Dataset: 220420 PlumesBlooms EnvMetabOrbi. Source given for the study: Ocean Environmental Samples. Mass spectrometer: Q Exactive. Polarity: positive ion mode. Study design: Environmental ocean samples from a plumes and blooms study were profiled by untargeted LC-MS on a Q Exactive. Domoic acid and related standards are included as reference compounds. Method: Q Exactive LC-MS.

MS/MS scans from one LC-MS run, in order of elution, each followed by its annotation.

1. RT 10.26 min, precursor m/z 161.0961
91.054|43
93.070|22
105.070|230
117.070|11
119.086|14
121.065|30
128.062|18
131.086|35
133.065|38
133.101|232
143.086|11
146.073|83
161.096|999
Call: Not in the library, but it fragments like 4-Phenyl-3-buten-2-one (CC(=O)C=Cc1ccccc1) offset by +14.0157 = +CH2. So [M+H]+ of C11H12O. Likely change: one more CH2 (methylated form or homolog). The formula is firmer than the structure.

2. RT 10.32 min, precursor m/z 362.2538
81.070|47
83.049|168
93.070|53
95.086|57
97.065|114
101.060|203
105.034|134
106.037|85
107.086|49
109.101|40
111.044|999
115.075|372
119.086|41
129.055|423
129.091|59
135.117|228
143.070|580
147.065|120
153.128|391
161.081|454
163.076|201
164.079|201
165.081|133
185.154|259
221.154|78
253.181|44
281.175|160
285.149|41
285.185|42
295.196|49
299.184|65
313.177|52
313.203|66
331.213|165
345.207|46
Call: Fragments: 161.081 C7H13O4+, 143.070 C7H11O3+, 129.055 C6H9O3+, 111.044 C6H7O2+. C18H36NO6+; most likely C18H32O6 as [M+NH4]+. No structure assigned. Class: Fatty Acyls. (p = 0.98)

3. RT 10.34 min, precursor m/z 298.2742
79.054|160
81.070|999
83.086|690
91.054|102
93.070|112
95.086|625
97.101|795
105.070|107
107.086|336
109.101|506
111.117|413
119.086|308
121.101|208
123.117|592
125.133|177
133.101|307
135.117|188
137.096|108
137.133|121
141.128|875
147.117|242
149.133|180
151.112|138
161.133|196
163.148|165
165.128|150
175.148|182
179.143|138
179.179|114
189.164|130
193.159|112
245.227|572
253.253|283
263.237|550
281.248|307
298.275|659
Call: Ion formula C18H36NO2+; adduct and structure open. Class: Fatty Acyls. (p = 1.00)

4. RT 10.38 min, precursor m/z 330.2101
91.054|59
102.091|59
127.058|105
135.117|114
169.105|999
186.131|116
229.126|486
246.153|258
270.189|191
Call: C17H32NO3S+; most likely C17H31NO3S as [M+H]+. No structure assigned. Class: Carboxylic acids and derivatives. (p = 0.92)

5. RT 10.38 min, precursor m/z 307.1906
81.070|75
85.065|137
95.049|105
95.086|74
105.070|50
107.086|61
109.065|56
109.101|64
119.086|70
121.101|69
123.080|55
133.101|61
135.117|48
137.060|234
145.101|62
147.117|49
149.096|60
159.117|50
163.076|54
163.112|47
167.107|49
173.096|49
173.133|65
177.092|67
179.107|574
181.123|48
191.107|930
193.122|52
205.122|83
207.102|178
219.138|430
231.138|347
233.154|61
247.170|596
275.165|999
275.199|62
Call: Ion formula C18H27O4+; adduct and structure open. (p = 1.00)

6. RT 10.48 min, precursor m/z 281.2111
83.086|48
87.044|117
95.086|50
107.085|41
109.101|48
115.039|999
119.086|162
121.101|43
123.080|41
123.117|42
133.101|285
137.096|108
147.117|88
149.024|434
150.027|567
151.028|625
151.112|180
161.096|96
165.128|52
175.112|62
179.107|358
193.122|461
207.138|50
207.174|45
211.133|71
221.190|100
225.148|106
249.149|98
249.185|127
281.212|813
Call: Ion formula C17H29O3+; adduct and structure open. (p = 0.96)

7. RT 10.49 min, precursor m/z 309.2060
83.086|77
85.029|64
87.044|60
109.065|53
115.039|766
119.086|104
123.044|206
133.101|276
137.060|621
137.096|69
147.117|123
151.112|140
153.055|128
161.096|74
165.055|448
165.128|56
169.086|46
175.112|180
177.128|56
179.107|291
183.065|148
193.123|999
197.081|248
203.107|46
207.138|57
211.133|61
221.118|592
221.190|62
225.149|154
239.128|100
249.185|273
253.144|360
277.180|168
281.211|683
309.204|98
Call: Main product ions: 281.211 C17H29O3+, 193.123 C12H17O2+, 115.039 C5H7O3+. Ion formula C18H29O4+; adduct and structure open. (p = 1.00)

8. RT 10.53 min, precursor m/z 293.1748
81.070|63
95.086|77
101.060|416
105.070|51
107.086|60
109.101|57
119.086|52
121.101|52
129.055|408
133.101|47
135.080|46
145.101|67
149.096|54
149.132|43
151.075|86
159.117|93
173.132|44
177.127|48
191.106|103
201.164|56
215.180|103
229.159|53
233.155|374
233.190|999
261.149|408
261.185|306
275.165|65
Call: C17H25O4+; most likely C17H24O4 as [M+H]+. No structure assigned. (p = 0.88)

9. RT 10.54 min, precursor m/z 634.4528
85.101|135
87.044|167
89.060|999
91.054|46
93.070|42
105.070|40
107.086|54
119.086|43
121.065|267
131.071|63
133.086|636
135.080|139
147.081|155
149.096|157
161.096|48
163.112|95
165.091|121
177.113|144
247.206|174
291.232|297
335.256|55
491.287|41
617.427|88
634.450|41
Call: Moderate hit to Nonoxynol-9, C(COCCOCCOCCOCCOCCOCCOCCOc1ccc(CCCCCCCCC)cc1)OCCO; C33H60O10 as [M+NH4]+. The formula is firmer than the structure. (Benzenoids / Phenol ethers)

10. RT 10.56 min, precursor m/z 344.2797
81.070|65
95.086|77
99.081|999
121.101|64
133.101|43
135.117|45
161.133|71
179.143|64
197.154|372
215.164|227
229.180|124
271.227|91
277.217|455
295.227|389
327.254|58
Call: Ion formula C19H38NO4+; adduct and structure open. (p = 0.99)

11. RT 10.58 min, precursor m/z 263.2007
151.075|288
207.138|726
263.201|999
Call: Ion formula C17H27O2+; adduct and structure open. (p = 0.98)

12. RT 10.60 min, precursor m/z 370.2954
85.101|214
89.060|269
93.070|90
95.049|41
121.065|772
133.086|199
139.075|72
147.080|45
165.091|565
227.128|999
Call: C21H40NO4+; most likely C21H36O4 as [M+NH4]+. No structure assigned. Class: Phenol ethers. (p = 0.99).
Chance of each structure for C21H36O4 [M+NH4]+: CCCCCCC(C)(C)c1ccc(OCCOCCOCCO)cc1: 0.29; something else: 0.71

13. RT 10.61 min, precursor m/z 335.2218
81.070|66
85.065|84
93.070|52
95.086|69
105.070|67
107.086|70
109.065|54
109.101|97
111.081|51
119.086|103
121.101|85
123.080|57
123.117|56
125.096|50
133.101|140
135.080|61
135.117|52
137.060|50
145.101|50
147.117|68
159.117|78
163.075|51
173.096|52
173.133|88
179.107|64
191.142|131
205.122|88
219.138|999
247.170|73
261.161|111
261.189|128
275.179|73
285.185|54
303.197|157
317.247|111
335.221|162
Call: Ion formula C20H31O4+; adduct and structure open. (p = 1.00)

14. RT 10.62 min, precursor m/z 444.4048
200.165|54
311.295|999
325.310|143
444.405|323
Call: Fragments: 325.310 C21H41O2+, 311.295 C20H39O2+, 200.165 C11H22NO2+. Ion formula probably C26H54NO4+. (p = 0.67)

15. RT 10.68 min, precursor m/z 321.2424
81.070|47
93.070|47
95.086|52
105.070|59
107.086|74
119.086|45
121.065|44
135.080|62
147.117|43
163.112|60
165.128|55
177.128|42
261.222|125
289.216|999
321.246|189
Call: Assigned ions: 289.216 C19H29O2+, 261.222 C18H29O+. Ion formula C20H33O3+; adduct and structure open. (p = 1.00)

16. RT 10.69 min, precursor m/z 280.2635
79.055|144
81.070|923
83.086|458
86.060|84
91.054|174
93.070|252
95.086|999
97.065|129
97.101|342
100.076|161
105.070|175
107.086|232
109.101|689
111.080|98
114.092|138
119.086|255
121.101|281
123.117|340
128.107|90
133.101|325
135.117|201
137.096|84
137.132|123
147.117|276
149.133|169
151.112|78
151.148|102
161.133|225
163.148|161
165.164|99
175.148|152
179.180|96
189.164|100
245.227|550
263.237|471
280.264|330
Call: Ion formula C18H34NO+; adduct and structure open. Class: Fatty Acyls. (p = 0.99)

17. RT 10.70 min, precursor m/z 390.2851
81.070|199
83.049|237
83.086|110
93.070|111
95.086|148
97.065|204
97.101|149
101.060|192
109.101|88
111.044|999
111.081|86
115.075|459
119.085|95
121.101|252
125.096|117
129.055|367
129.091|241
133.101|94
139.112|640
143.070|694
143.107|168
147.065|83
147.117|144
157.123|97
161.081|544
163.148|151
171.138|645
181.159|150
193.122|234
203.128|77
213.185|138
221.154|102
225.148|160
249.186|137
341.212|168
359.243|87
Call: C20H40NO6+; most likely C20H36O6 as [M+NH4]+. No structure assigned. Class: Fatty Acyls. (p = 0.98)

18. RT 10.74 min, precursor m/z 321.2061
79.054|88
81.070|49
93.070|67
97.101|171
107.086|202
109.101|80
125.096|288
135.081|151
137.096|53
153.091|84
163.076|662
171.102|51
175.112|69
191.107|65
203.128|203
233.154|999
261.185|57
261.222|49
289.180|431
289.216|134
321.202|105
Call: Main product ions: 289.180 C18H25O3+, 233.154 C15H21O2+, 163.076 C10H11O2+, 125.096 C8H13O+. C19H29O4+; most likely C19H28O4 as [M+H]+. No structure assigned. (p = 0.97)
